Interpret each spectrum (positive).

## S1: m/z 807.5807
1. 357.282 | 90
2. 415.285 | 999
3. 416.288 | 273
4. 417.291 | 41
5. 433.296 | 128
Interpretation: The ion is C48H80NaO8+. Class: Steroids and steroid derivatives. Eluted at 6.5 min.

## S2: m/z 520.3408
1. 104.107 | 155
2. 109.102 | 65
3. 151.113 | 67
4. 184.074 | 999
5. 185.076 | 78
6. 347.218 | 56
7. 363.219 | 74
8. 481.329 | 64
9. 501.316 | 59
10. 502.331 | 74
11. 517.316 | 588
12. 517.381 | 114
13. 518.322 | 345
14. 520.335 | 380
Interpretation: LPC 18:2, C26H50NO7P, [M+H]+; lysophosphatidylcholine by its class-specific fragments. The chain is known only by its carbons and double bonds. Eluted at 6.8 min.
Annotated peaks: 502.331 C26H49NO6P+ loss of H2O | 481.329 C24H50O7P+ loss of C2HN | 151.113 C10H15O+ | 109.102 C8H13+ | 104.107 C5H14NO+

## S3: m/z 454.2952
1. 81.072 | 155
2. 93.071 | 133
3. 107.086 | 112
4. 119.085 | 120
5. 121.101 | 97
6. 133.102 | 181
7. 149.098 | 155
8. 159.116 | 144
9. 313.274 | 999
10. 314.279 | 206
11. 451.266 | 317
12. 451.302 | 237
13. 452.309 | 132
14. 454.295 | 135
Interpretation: Level 3: LPE 16:0 | C21H44NO7P | [M+H]+. Eluted at 6.9 min.
Annotated peaks: 454.295 C21H45NO7P+ precursor | 313.274 C19H37O3+ loss of C2H8NO4P | 159.116 C12H15+ | 149.098 C10H13O+ | 133.102 C10H13+ | 121.101 C9H13+ | 119.085 C9H11+ | 107.086 C8H11+ | 93.071 C7H9+ | 81.072 C6H9+

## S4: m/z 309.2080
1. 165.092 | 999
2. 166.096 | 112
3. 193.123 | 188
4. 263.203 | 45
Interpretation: The ion is C18H29O4+. Eluted at 7.0 min.
Annotated peaks: 263.203 C17H27O2+ loss of CH2O2 | 193.123 C12H17O2+ loss of C6H12O2 | 165.092 C10H13O2+ loss of C8H16O2

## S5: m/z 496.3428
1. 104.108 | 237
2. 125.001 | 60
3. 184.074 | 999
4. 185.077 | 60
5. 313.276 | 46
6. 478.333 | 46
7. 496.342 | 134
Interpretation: Fragments are those of a lysophosphatidylcholine. Mass fits LPC 16:0, C24H50NO7P, as [M+H]+. Branching and the place of the chain on the backbone are not determined. Eluted at 7.0 min.
Annotated peaks: 496.342 C24H51NO7P+ precursor | 478.333 C24H49NO6P+ loss of H2O | 313.276 C19H37O3+ loss of C5H14NO4P | 125.001 C2H6O4P+ | 104.108 C5H14NO+

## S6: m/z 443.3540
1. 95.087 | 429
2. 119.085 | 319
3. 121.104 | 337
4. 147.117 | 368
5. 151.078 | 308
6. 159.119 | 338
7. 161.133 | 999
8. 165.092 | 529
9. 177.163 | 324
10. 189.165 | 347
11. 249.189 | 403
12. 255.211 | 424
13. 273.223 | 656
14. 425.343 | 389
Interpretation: Tentative composition C29H47O3+. Eluted at 7.1 min.
Annotated peaks: 425.343 C29H45O2+ loss of H2O | 273.223 C19H29O+ loss of C10H18O2 | 255.211 C19H27+ loss of C10H20O3 | 189.165 C14H21+ | 177.163 C13H21+ | 165.092 C10H13O2+ | 161.133 C12H17+ | 159.119 C12H15+ | 147.117 C11H15+ | 119.085 C9H11+ | 95.087 C7H11+

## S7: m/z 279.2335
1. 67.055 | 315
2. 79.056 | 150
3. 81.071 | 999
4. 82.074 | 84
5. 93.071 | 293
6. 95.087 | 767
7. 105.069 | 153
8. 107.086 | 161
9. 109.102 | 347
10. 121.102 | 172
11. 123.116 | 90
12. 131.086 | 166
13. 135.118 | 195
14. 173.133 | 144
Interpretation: [M+H]+ of FA 18:3, C18H30O2; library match, given at the level the spectrum supports. Class: fatty acid. Eluted at 7.1 min.
Annotated peaks: 135.118 C10H15+ loss of C8H16O2 | 131.086 C10H11+ loss of C8H20O2 | 123.116 C9H15+ loss of C9H16O2 | 121.102 C9H13+ loss of C9H18O2 | 109.102 C8H13+ loss of C10H18O2 | 107.086 C8H11+ loss of C10H20O2 | 105.069 C8H9+ loss of C10H22O2 | 95.087 C7H11+ loss of C11H20O2 | 93.071 C7H9+ loss of C11H22O2 | 81.071 C6H9+ loss of C12H22O2 | 79.056 C6H7+ | 67.055 C5H7+

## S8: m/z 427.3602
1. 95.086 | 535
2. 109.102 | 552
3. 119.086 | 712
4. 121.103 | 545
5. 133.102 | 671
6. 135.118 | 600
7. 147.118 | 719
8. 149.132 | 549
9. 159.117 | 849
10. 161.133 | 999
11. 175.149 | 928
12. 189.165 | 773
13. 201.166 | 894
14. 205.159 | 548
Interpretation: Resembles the [M+H]+ spectrum of 3-Hydroxy-11-ursen-28,13-olide (CC1CCC23CCC4(C)C5(C)CCC6C(C)(C)C(O)CCC6(C)C5C=CC4(OC2=O)C3C1C, m/z 455.3520); the precursor differs by -CO. So [M+H]+ of C29H46O2. The formula is firmer than the structure. Eluted at 7.2 min.
Annotated peaks: 201.166 C15H21+ | 189.165 C14H21+ | 175.149 C13H19+ | 161.133 C12H17+ | 159.117 C12H15+ | 149.132 C11H17+ | 147.118 C11H15+ | 135.118 C10H15+ | 133.102 C10H13+ | 121.103 C9H13+ | 119.086 C9H11+ | 109.102 C8H13+ | 95.086 C7H11+

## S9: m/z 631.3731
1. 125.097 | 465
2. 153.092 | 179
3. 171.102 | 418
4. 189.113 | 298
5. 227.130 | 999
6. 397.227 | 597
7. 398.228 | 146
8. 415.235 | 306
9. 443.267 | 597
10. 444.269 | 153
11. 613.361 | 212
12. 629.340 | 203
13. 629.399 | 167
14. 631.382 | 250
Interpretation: Likely formula C32H54O12 ([M+H]+, ion C32H55O12+). Class: Glycerolipids. Eluted at 7.3 min.
Annotated peaks: 613.361 C32H53O11+ loss of H2O | 443.267 C23H39O8+ loss of C9H16O4 | 415.235 C21H35O8+ | 397.227 C21H33O7+ | 227.130 C12H19O4+ | 189.113 C9H17O4+ | 171.102 C9H15O3+ | 153.092 C9H13O2+ | 125.097 C8H13O+
Chance of each structure for C32H54O12 [M+H]+: CCOC(=O)CCCCCCCC(=O)OCC(COC(=O)CCCCCCCC(=O)O)OC(=O)CCCCCCCC(=O)O (in silico) 0.07 | CCOC(=O)CCCCCCCC(=O)OC(COC(=O)CCCCCCCC(=O)O)COC(=O)CCCCCCCC(=O)O (in silico) 0.03 | not listed 0.90

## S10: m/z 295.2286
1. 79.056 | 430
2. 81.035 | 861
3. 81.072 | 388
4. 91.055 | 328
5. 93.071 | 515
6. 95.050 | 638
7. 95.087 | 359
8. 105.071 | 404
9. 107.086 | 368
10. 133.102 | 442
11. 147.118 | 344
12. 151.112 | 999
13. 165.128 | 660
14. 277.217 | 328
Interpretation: Likely formula C18H30O3 ([M+H]+, ion C18H31O3+). Class: Fatty Acyls. Eluted at 7.4 min.
Annotated peaks: 277.217 C18H29O2+ loss of H2O | 165.128 C11H17O+ loss of C7H14O2 | 151.112 C10H15O+ loss of C8H16O2 | 147.118 C11H15+ loss of C7H16O3 | 133.102 C10H13+ loss of C8H18O3 | 107.086 C8H11+ loss of C10H20O3 | 105.071 C8H9+ loss of C10H22O3 | 95.087 C7H11+ | 95.050 C6H7O+ | 93.071 C7H9+ | 91.055 C7H7+ | 81.072 C6H9+ | 81.035 C5H5O+ | 79.056 C6H7+

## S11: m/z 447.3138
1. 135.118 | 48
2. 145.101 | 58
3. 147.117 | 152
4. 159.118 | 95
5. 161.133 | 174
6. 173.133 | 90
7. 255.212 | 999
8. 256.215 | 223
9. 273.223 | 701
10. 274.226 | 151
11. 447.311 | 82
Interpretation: Likely formula C27H42O5 ([M+H]+, ion C27H43O5+). Class: Steroids and steroid derivatives. Eluted at 7.4 min.
Annotated peaks: 447.311 C27H43O5+ precursor | 273.223 C19H29O+ loss of C8H14O4 | 255.212 C19H27+ loss of C8H16O5 | 173.133 C13H17+ | 161.133 C12H17+ | 159.118 C12H15+ | 147.117 C11H15+ | 145.101 C11H13+ | 135.118 C10H15+
Chance of each structure for C27H42O5 [M+H]+: CC1COC2(OC3CC4C5CCC6CC(O)CCC6(C)C5CCC4(C)C3C2C)C(O)C1=O 0.30 | CC1C2C(CC3C4CCC5CC(O)CCC5(C)C4CCC32C)OC12CCC(C(=O)O)CO2 (in silico) 0.04 | not listed 0.66

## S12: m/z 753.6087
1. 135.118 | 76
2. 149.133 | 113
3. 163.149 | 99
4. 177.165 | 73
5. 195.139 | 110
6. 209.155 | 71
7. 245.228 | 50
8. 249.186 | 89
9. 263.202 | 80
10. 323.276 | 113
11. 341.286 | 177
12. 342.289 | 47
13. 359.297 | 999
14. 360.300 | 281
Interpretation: The ion is C48H81O6+. Class: Steroids and steroid derivatives. Eluted at 7.5 min.
Annotated peaks: 359.297 C24H39O2+ | 341.286 C24H37O+ | 323.276 C24H35+ | 263.202 C17H27O2+ | 249.186 C16H25O2+ | 245.228 C18H29+ | 209.155 C13H21O2+ | 195.139 C12H19O2+ | 177.165 C13H21+ | 163.149 C12H19+ | 149.133 C11H17+ | 135.118 C10H15+

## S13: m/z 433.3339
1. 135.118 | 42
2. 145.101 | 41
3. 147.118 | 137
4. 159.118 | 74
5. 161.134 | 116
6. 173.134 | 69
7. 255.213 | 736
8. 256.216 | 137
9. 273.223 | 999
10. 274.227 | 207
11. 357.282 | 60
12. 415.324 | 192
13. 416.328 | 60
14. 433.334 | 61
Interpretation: The ion is C27H45O4+. Eluted at 7.5 min.
Annotated peaks: 433.334 C27H45O4+ precursor | 415.324 C27H43O3+ loss of H2O | 357.282 C24H37O2+ loss of C3H8O2 | 273.223 C19H29O+ loss of C8H16O3 | 255.213 C19H27+ loss of C8H18O4 | 173.134 C13H17+ | 161.134 C12H17+ | 159.118 C12H15+ | 147.118 C11H15+ | 145.101 C11H13+ | 135.118 C10H15+

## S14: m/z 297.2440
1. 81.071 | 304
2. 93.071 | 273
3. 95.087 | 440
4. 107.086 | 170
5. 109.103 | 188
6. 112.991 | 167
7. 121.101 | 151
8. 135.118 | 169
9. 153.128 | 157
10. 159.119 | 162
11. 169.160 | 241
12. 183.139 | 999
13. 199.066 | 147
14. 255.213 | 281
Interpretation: The ion is C18H33O3+. Eluted at 7.6 min.
Annotated peaks: 183.139 C11H19O2+ loss of C7H14O | 169.160 C11H21O+ loss of C7H12O2 | 159.119 C12H15+ loss of C6H18O3 | 153.128 C10H17O+ loss of C8H16O2 | 135.118 C10H15+ loss of C8H18O3 | 121.101 C9H13+ loss of C9H20O3 | 109.103 C8H13+ loss of C10H20O3 | 107.086 C8H11+ loss of C10H22O3 | 95.087 C7H11+ | 93.071 C7H9+ | 81.071 C6H9+

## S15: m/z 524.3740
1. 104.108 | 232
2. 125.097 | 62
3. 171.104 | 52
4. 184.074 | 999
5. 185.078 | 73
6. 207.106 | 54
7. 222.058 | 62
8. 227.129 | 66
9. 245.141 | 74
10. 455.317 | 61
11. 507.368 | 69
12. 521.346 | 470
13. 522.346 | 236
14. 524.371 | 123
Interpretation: [M+H]+ of LPC 18:0, C26H54NO7P (rule-based lipid annotation). Eluted at 7.7 min.
Annotated peaks: 524.371 C26H55NO7P+ precursor | 455.317 C22H48O7P+ loss of C4H7N | 227.129 C12H19O4+ | 184.074 C5H15NO4P+ | 171.104 C9H15O3+ | 125.097 C8H13O+ | 104.108 C5H14NO+

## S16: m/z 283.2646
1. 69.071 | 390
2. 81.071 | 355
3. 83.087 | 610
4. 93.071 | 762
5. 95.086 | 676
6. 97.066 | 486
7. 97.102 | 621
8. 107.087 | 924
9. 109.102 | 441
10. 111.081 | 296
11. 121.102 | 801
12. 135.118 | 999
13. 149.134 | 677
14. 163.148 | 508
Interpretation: The ion is C18H35O2+. Class: Fatty Acyls. Eluted at 7.7 min.
Annotated peaks: 149.134 C11H17+ loss of C7H18O2 | 135.118 C10H15+ loss of C8H20O2 | 121.102 C9H13+ loss of C9H22O2 | 111.081 C7H11O+ loss of C11H24O | 109.102 C8H13+ loss of C10H22O2 | 107.087 C8H11+ loss of C10H24O2 | 97.102 C7H13+ loss of C11H22O2 | 97.066 C6H9O+ loss of C12H26O | 95.086 C7H11+ loss of C11H24O2 | 93.071 C7H9+ loss of C11H26O2 | 83.087 C6H11+ | 81.071 C6H9+ | 69.071 C5H9+

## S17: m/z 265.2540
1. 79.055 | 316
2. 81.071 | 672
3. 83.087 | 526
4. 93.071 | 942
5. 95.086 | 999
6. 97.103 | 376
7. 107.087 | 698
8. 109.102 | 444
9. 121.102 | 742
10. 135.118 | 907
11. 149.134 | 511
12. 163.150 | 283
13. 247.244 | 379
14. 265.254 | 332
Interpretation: The ion is C18H33O+. Eluted at 7.7 min.
Annotated peaks: 265.254 C18H33O+ precursor | 247.244 C18H31+ loss of H2O | 163.150 C12H19+ loss of C6H14O | 149.134 C11H17+ loss of C7H16O | 135.118 C10H15+ loss of C8H18O | 121.102 C9H13+ loss of C9H20O | 109.102 C8H13+ loss of C10H20O | 107.087 C8H11+ loss of C10H22O | 97.103 C7H13+ loss of C11H20O | 95.086 C7H11+ loss of C11H22O | 93.071 C7H9+ loss of C11H24O | 83.087 C6H11+ loss of C12H22O | 81.071 C6H9+ loss of C12H24O | 79.055 C6H7+ loss of C12H26O

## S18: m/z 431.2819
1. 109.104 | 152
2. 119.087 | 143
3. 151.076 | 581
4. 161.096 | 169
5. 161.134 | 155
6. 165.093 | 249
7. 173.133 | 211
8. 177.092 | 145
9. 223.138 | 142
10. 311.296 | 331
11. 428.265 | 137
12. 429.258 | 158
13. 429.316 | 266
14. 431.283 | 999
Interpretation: Unknown. Eluted at 8.0 min.

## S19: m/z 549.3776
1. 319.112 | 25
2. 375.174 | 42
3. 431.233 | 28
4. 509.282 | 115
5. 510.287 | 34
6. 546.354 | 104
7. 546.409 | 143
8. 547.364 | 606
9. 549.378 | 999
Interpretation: Unassigned. Eluted at 8.3 min.

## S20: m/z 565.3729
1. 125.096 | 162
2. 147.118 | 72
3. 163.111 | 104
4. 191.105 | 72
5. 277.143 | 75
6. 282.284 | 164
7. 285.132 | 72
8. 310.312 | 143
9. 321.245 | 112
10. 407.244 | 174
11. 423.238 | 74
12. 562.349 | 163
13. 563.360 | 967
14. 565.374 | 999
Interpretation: Not annotated. Eluted at 8.3 min.

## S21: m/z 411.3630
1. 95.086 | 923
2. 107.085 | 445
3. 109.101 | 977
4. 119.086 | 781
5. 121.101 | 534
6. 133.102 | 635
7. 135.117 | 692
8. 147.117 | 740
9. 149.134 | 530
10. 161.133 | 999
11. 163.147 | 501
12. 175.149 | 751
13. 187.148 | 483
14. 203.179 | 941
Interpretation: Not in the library, but it fragments like Soyaspongenol C (CC1(C)C=CC2(C)CCC3(C)C(=CCC4C5(C)CCC(O)C(C)(CO)C5CCC43C)C2C1) offset by -30.0106 = -CH2O. Ion C29H47O+, neutral C29H46O. Treat the relationship as a lead only. Eluted at 8.7 min.
Annotated peaks: 203.179 C15H23+ | 187.148 C14H19+ | 175.149 C13H19+ | 163.147 C12H19+ | 161.133 C12H17+ | 149.134 C11H17+ | 147.117 C11H15+ | 135.117 C10H15+ | 133.102 C10H13+ | 121.101 C9H13+ | 119.086 C9H11+ | 109.101 C8H13+ | 107.085 C8H11+ | 95.086 C7H11+

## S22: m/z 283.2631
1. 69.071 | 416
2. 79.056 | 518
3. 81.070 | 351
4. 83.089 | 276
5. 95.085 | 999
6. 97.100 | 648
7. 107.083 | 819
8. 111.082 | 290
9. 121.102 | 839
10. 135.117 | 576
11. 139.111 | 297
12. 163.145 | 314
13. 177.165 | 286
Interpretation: The ion is C18H35O2+. Eluted at 9.1 min.
Annotated peaks: 139.111 C9H15O+ loss of C9H20O | 135.117 C10H15+ loss of C8H20O2 | 121.102 C9H13+ loss of C9H22O2 | 111.082 C7H11O+ loss of C11H24O | 97.100 C7H13+ loss of C11H22O2 | 95.085 C7H11+ loss of C11H24O2 | 81.070 C6H9+ | 79.056 C6H7+ | 69.071 C5H9+

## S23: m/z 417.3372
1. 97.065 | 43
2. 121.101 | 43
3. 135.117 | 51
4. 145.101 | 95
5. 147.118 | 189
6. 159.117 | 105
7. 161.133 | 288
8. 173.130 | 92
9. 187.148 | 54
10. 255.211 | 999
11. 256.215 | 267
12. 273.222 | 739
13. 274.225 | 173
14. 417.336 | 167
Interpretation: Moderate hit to Tigogenin, CC12CCC(O)CC1CCC1C2CCC2(C)C1CC1OC3(CCC(C)CO3)C(C)C12; C27H44O3 as [M+H]+. The formula is firmer than the structure. Class: Lipids and lipid-like molecules / Prenol lipids. Eluted at 9.1 min.
Annotated peaks: 417.336 C27H45O3+ precursor | 273.222 C19H29O+ loss of C8H16O2 | 255.211 C19H27+ loss of C8H18O3 | 161.133 C12H17+ | 159.117 C12H15+ | 147.118 C11H15+ | 145.101 C11H13+ | 135.117 C10H15+ | 121.101 C9H13+ | 97.065 C6H9O+

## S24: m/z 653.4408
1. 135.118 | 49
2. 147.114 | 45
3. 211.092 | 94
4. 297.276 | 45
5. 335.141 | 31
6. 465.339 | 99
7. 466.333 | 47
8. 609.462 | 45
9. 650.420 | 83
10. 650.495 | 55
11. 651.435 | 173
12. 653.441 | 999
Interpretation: Unassigned. Eluted at 9.3 min.

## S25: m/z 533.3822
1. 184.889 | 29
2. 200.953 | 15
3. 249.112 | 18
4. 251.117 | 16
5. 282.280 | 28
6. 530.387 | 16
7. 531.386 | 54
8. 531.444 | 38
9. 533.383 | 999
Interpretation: No confident match or formula. Eluted at 9.9 min.

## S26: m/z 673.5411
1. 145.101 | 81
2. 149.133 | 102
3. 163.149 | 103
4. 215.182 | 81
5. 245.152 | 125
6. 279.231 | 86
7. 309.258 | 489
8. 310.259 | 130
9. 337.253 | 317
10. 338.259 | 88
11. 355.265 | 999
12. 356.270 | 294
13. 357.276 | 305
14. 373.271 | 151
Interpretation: Likely formula C42H72O6 ([M+H]+, ion C42H73O6+). Class: Steroids and steroid derivatives. Eluted at 10.1 min.
Annotated peaks: 373.271 C24H37O3+ | 357.276 C24H37O2+ | 355.265 C24H35O2+ | 337.253 C24H33O+ | 309.258 C23H33+ | 279.231 C18H31O2+ | 245.152 C16H21O2+ | 215.182 C16H23+ | 163.149 C12H19+ | 149.133 C11H17+ | 145.101 C11H13+
Chance of each structure for C42H72O6 [M+H]+: CCCCCCC(O)CCCCCCCCCCC(=O)OC1CCC2(C)C(CCC3C2CC(=O)C2(C)C(C(C)CCC(=O)O)CCC32)C1 (in silico) 0.09 | CCCCCCCCC=CCCCCCCCC(=O)OC1CCC2(C)C(C1)CC(O)C1C2CC(O)C2(C)C(C(C)CCC(=O)O)CCC12 0.07 | not listed 0.84

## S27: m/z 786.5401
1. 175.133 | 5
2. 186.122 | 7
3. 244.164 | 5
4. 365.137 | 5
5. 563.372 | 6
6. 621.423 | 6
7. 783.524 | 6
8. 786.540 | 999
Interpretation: Not annotated. Eluted at 10.2 min.

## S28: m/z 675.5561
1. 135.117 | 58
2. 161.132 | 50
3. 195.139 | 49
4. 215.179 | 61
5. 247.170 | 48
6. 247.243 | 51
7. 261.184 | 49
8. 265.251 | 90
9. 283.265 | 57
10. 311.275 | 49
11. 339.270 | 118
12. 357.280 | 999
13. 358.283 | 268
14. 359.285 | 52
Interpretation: The ion is C42H75O6+. Class: Steroids and steroid derivatives. Eluted at 10.4 min.
Annotated peaks: 357.280 C24H37O2+ | 339.270 C24H35O+ | 311.275 C23H35+ | 283.265 C18H35O2+ | 265.251 C18H33O+ | 261.184 C17H25O2+ | 247.243 C18H31+ | 247.170 C16H23O2+ | 215.179 C16H23+ | 195.139 C12H19O2+ | 161.132 C12H17+ | 135.117 C10H15+

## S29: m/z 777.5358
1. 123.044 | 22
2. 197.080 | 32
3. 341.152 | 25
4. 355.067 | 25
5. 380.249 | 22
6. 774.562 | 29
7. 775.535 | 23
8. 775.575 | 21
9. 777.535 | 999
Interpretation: Unassigned. Eluted at 10.9 min.

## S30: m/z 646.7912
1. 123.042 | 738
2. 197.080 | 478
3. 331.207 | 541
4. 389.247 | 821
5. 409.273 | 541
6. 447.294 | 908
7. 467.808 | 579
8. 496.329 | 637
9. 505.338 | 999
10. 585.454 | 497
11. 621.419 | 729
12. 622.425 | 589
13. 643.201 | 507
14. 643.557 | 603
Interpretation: Unassigned. Eluted at 11.6 min.

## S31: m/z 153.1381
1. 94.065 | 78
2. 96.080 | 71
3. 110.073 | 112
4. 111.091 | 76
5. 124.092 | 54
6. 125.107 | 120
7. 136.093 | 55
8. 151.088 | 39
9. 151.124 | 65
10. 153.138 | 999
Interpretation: The ion is C9H17N2+. Eluted at 13.1 min.
Annotated peaks: 153.138 C9H17N2+ precursor | 125.107 C7H13N2+ loss of C2H4 | 111.091 C6H11N2+ loss of C3H6 | 96.080 C6H10N+ loss of C3H7N | 94.065 C6H8N+ loss of C3H9N

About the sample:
Source: Homo sapiens
Acquired on: maXis
Preparation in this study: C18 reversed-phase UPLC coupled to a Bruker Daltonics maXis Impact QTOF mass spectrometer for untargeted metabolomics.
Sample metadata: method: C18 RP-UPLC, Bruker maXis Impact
Data set: ONR Fecal match - ONR Plasma match
